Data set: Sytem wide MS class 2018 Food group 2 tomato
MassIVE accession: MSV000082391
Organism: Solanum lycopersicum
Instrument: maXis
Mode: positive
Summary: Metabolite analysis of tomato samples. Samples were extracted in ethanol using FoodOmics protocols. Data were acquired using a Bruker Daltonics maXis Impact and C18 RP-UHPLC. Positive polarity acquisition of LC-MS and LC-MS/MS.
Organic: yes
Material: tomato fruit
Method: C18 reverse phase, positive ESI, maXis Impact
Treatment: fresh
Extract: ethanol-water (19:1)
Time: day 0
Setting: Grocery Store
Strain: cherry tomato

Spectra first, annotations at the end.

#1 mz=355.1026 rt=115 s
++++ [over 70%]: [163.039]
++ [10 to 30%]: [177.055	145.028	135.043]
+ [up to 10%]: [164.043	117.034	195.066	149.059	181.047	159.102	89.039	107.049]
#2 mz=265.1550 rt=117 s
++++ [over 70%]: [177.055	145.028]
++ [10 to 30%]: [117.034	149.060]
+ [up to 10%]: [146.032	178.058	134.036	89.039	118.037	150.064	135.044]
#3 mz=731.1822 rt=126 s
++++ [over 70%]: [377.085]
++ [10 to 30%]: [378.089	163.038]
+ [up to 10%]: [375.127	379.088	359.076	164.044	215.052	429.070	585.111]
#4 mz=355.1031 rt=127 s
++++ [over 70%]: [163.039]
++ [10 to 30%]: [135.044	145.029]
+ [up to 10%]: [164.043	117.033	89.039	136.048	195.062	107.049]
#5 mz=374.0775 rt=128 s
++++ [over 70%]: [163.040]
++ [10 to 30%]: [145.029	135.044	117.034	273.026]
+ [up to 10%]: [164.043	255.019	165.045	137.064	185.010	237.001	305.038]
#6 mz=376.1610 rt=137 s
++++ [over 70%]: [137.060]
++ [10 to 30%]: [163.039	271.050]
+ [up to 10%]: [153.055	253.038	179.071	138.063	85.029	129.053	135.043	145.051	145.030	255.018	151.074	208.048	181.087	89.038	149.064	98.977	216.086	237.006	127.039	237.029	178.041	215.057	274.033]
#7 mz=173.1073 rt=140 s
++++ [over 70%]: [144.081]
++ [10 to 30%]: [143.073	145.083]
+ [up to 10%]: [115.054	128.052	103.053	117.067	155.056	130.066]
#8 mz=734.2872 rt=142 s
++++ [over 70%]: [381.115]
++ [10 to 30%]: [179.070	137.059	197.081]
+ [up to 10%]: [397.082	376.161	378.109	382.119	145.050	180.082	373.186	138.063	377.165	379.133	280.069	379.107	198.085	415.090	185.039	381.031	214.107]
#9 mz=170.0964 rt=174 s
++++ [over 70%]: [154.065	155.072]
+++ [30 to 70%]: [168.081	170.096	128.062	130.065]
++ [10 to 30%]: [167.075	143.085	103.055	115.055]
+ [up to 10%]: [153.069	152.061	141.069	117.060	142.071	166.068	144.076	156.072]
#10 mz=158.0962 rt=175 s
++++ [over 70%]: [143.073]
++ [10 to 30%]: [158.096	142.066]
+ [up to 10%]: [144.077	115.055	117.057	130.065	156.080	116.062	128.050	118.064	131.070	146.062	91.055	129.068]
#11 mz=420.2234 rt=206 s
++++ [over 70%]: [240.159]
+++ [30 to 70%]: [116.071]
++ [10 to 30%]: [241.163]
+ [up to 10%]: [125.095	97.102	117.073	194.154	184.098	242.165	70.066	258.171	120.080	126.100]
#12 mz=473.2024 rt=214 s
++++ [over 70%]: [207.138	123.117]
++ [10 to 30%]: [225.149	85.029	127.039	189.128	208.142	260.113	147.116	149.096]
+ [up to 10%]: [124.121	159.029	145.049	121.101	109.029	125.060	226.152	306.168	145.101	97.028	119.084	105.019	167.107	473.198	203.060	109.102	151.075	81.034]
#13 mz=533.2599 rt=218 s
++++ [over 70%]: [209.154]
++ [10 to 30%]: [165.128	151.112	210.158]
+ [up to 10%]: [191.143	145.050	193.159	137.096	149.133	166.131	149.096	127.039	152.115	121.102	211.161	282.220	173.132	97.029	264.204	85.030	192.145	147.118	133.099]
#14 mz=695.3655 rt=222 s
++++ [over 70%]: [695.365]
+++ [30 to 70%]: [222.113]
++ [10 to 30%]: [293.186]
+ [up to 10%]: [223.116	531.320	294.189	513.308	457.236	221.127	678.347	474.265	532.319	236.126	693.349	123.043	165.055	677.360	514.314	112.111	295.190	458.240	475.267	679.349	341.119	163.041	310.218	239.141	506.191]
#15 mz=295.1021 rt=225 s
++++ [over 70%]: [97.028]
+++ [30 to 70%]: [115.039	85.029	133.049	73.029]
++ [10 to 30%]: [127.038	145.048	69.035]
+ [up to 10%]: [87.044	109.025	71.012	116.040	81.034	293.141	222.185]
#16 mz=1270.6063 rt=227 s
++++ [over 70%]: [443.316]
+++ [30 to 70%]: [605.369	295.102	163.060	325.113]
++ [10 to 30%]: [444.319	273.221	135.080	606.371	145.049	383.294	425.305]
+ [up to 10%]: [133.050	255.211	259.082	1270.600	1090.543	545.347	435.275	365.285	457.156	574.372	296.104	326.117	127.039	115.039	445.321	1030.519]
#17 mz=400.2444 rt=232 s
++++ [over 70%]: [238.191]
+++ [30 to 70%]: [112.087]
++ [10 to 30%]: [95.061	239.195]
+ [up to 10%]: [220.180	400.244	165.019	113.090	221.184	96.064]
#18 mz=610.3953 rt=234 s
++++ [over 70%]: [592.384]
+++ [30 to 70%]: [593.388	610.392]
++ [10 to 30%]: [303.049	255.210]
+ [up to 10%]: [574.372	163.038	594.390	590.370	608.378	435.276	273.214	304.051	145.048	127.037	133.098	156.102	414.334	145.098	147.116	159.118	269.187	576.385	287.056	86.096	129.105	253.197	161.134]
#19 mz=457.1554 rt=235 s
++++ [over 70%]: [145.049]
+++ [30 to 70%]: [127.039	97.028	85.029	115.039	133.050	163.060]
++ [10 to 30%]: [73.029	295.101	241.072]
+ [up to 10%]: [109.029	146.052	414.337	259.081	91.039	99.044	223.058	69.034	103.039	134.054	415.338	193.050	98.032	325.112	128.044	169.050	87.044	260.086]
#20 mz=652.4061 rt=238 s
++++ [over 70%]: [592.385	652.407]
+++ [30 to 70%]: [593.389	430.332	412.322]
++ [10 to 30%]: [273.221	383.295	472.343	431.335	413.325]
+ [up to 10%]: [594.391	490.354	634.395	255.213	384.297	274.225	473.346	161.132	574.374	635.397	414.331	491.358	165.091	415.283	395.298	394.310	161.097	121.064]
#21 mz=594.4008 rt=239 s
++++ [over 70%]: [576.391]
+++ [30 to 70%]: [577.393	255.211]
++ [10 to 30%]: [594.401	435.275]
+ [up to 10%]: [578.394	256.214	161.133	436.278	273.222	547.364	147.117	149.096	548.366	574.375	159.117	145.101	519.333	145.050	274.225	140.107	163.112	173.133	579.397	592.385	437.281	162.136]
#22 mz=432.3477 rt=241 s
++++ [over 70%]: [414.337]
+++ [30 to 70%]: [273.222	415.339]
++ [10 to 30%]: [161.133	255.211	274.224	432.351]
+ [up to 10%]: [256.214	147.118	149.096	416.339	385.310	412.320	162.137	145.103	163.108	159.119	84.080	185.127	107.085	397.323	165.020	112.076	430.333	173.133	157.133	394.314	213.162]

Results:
1 (355.1026): [M+H]+ of Chlorogenic Acid (C16H18O9); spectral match. O=C(C=Cc1ccc(O)c(O)c1)OC1CC(O)(C(=O)O)CC(O)C1O The isomer Cryptochlorogenic acid (O=C(C=Cc1ccc(O)c(O)c1)OC1C(O)CC(O)(C(=O)O)CC1O) fits about as well.
2 (265.1550): Characteristic ions: 177.055 feruloyl acylium. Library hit: Feruloylputrescine; C14H20N2O3; [M+H]+; C(CCCN)NC(=O)C=Cc1ccc(O)c(OC)c1. (Phenylpropanoids and polyketides / Cinnamic acids and derivatives)
3 (731.1822): The ion is C32H36NaO18+. Class: Organooxygen compounds.
4 (355.1031): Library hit: Chlorogenic Acid; C16H18O9; [M+H]+; O=C(C=Cc1ccc(O)c(O)c1)OC1CC(O)(C(=O)O)CC(O)C1O. Alternative with the same formula: Cryptochlorogenic acid (O=C(C=Cc1ccc(O)c(O)c1)OC1C(O)CC(O)(C(=O)O)CC1O).
5 (374.0775): No annotation.
6 (376.1610): Ion C16H26NO9+, likely [M+NH4]+ of C16H22O9; structure open.
7 (173.1073): Main product ions: 144.081 C10H10N+, 115.054 C9H7+. The ion is C11H13N2+. Class: Indoles and derivatives. Estimated probability 1.00.
8 (734.2872): Ion C32H48NO18+, likely [2M+NH4]+ of C16H22O9; structure open. This ion alone may not settle the call.
9 (170.0964): Peaks explained: 154.065 C11H8N+, 143.085 C11H11+, 130.065 C9H8N+. The ion is C12H12N+. Estimated probability 1.00.
10 (158.0962): Main product ions: 142.066 C10H8N+, 130.065 C9H8N+, 115.055 C9H7+. The ion is C11H12N+. Possibly formed in the source. Estimated probability 1.00.
11 (420.2234): Ion C19H34NO9+, likely [M+H]+ of C19H33NO9; structure open. Class: Fatty Acyls.
12 (473.2024): Ion C22H33O11+, likely [M+H]+ of C22H32O11; structure open.
13 (533.2599): Peaks explained: 209.154 C13H21O2+, 165.128 C11H17O+. The ion is C25H41O12+. Estimated probability 0.99.
14 (695.3655): Ion C37H51N4O9+, likely [M+H]+ of C37H50N4O9; structure open. Class: Phenols.
Ranked candidates for C37H50N4O9 [M+H]+: NCCCN(CCCCN(CCCNC(=O)CCc1ccc(O)c(O)c1)C(=O)CCc1ccc(O)c(O)c1)C(=O)CCc1ccc(O)c(O)c1 19%; O=C(CCc1ccc(O)c(O)c1)NCCCNCCCCN(CCCNC(=O)CCc1ccc(O)c(O)c1)C(=O)CCc1ccc(O)c(O)c1 (in silico) 19%; other 62%
15 (295.1021): The ion is C11H19O9+.
16 (1270.6063): Assigned ions: 443.316 C28H43O4+, 295.102 C11H19O9+, 163.060 C6H11O5+. The ion is C58H96NO29+. Class: Steroids and steroid derivatives. Estimated probability 0.95.
Ranked candidates for C58H95NO29 [M+H]+: Esculeoside A, CC(=O)OC1CC(COC2OC(CO)C(O)C(O)C2O)CNC12OC1CC3C4CCC5CC(OC6OC(CO)C(OC7OC(CO)C(O)C(OC8OCC(O)C(O)C8O)C7OC7OC(CO)C(O)C(O)C7O)C(O)C6O)CCC5(C)C4CCC3(C)C1C2C 30%; CC(=O)OC1C(OC2OC(CO)C(O)C(O)C2O)C(C)CNC12OC1CC3C4CCC5CC(OC6OC(CO)C(OC7OC(CO)C(O)C(OC8OCC(O)C(O)C8O)C7OC7OC(CO)C(O)C(O)C7O)C(O)C6O)CCC5(C)C4CCC3(C)C1C2C 4%; other 66%
17 (400.2444): Main product ions: 238.191 C13H24N3O+, 112.087 C5H10N3+. Ion C19H34N3O6+, likely [M+H]+ of C19H33N3O6; structure open. Estimated probability 0.93.
Ranked candidates for C19H33N3O6 [M+H]+: CCCCCCCC(=O)NCCc1cncn1C1OC(CO)C(O)C(O)C1O (in silico) 18%; other 82%
18 (610.3953): Ion C33H56NO9+, likely [M+H]+ of C33H55NO9; structure open. Class: Steroids and steroid derivatives.
Ranked candidates for C33H55NO9 [M+H]+: CC1C2C(CC3C4CCC5CC(OC6OC(CO)C(O)C(O)C6O)CCC5(C)C4CCC32C)OC12NCC(CO)CC2O (in silico) 18%; other 82%
19 (457.1554): The ion is C17H29O14+.
20 (652.4061): Fragments: 592.385 C33H54NO8+, 430.332 C27H44NO3+, 412.322 C27H42NO2+, 273.221 C19H29O+. Ion C35H58NO10+, likely [M+H]+ of C35H57NO10; structure open. Estimated probability 0.95.
Ranked candidates for C35H57NO10 [M+H]+: CC(=O)OC1CC(CO)CNC12OC1CC3C4CCC5CC(OC6OC(CO)C(O)C(O)C6O)CCC5(C)C4CCC3(C)C1C2C (in silico) 15%; other 85%
21 (594.4008): Fragments: 576.391 C33H54NO7+, 435.275 C25H39O6+, 273.222 C19H29O+, 255.211 C19H27+, 161.133 C12H17+. Ion C33H56NO8+, likely [M+H]+ of C33H55NO8; structure open. Class: Steroids and steroid derivatives. Estimated probability 0.94.
Ranked candidates for C33H55NO8 [M+H]+: CC1CNC2(OC3CC4C5CCC6CC(OC7OC(CO)C(O)C(O)C7O)CCC6(C)C5CCC4(C)C3C2C)C(O)C1 (in silico) 18%; other 82%
22 (432.3477): Ion C27H46NO3+, likely [M+H]+ of C27H45NO3; structure open. Class: Steroids and steroid derivatives.
Ranked candidates for C27H45NO3 [M+H]+: CC1CNC2(OC3CC4C5CCC6CC(O)CCC6(C)C5CCC4(C)C3C2C)C(O)C1 9%; CC1CNC2C(C)C3C(CC4C5CCC6CC(O)CCC6(C)C5CCC43C)OC2(O)C1 4%; CC1CNC2(CC1O)OC1CC3C4CCC5CC(O)CCC5(C)C4CCC3(C)C1C2C 4%; other 83%
